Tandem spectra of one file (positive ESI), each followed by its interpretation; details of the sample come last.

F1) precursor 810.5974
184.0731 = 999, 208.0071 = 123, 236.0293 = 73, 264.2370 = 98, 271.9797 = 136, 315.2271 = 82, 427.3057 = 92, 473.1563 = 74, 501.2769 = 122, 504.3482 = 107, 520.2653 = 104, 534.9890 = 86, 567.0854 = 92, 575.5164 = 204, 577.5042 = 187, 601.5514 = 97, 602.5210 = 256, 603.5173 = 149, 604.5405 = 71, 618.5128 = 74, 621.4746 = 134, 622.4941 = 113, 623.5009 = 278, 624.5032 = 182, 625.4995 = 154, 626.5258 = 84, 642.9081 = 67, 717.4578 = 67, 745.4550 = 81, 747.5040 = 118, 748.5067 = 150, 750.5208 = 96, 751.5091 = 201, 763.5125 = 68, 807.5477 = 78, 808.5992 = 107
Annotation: Fragments are those of a phosphatidylcholine. Mass fits PC 38:4, C46H84NO8P, as [M+H]+. Only the total of carbons and double bonds is known. RT = 8.8 min.
Annotated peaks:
  184.0731 = C5H15NO4P+
  575.5164 = C34H72O4P+
  604.5405 = C35H75NO4P+
  622.4941 = C37H69NO4P+
  623.5009 = C34H72O7P+
  626.5258 = C37H73NO4P+

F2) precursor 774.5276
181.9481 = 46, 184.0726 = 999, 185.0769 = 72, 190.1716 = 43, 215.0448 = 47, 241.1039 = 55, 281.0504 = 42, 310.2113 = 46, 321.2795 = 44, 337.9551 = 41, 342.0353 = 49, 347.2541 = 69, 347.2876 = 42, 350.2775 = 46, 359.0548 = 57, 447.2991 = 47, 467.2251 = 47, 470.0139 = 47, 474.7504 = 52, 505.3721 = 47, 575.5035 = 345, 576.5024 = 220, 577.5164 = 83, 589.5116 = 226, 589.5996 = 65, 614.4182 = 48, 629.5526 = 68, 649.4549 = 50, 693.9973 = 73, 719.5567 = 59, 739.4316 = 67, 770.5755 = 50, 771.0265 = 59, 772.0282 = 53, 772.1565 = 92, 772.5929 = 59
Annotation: Ion C41H77NO10P+, likely [M+H]+ of C41H76NO10P; structure open. Likely class: Glycerophospholipids. Estimated probability 0.92. RT = 9.7 min.
Annotated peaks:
  181.9481 = C2HNO7P+
  184.0726 = C5H15NO4P+
  321.2795 = C21H37O2+
  575.5035 = C37H67O4+
  577.5164 = C37H69O4+
  614.4182 = C33H61NO7P+

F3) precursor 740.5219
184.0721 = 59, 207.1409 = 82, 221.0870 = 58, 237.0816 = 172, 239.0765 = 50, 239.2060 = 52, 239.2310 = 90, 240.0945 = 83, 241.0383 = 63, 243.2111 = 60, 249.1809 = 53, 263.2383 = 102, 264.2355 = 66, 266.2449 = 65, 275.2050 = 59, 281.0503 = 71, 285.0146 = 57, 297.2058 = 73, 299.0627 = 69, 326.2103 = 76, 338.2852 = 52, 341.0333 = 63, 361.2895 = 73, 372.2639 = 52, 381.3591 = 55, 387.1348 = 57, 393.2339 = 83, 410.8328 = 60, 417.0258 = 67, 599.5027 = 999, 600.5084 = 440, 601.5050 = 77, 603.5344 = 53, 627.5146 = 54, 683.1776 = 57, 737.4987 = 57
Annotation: The ion is C41H75NO8P+. Estimated probability 0.98. RT = 10.3 min.
Annotated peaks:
  243.2111 = C18H27+
  285.0146 = C11H10O7P+
  297.2058 = C17H29O4+
  338.2852 = C24H36N+
  361.2895 = C27H37+
  387.1348 = C21H24O5P+
  599.5027 = C39H67O4+
  603.5344 = C39H71O4+

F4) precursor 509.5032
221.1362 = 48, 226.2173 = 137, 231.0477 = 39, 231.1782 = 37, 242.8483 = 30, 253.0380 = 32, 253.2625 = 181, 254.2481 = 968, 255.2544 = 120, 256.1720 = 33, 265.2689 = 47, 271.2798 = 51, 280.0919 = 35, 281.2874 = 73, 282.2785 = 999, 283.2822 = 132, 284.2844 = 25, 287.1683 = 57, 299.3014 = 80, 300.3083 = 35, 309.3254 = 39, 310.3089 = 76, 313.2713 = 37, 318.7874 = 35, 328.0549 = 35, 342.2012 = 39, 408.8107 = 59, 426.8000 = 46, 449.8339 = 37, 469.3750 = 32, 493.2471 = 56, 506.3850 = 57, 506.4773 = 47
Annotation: Ion C32H65N2O2+, likely [M+H]+ of C32H64N2O2; structure open. Estimated probability 0.91. RT = 10.6 min.
Annotated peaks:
  226.2173 = C14H28NO+
  253.2625 = C16H33N2+
  254.2481 = C16H32NO+
  282.2785 = C18H36NO+
  310.3089 = C20H40NO+
Chance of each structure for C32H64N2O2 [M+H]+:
  N-[2-(tetradecanoylamino)ethyl]hexadecanamide, CCCCCCCCCCCCCCCC(=O)NCCNC(=O)CCCCCCCCCCCCC: 0.50
  other: 0.50

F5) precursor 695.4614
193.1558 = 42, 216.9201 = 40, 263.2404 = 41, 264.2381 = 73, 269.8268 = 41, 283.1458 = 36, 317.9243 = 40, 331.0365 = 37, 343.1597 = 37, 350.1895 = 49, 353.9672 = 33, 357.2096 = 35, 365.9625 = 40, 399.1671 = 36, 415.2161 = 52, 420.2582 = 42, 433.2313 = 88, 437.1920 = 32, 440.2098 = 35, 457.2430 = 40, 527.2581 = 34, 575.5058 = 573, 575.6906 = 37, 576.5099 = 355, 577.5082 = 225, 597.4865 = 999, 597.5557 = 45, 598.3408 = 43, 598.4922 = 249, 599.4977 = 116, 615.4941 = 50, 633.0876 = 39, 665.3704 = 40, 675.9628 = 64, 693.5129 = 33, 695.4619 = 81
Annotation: Lipid PA 34:2 (C37H69O8P, [M+Na]+); chains and positions are not fixed. Estimated probability 0.91. RT = 12.1 min.
Annotated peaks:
  193.1558 = C11H22NaO+
  433.2313 = C19H39NaO7P+
  597.4865 = C37H66NaO4+
  615.4941 = C37H68NaO5+
  695.4619 = precursor

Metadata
Mass spectrometer: maXis
Run type: blank
Method: C18 reversed phase, ESI, maXis Q-TOF
Dataset: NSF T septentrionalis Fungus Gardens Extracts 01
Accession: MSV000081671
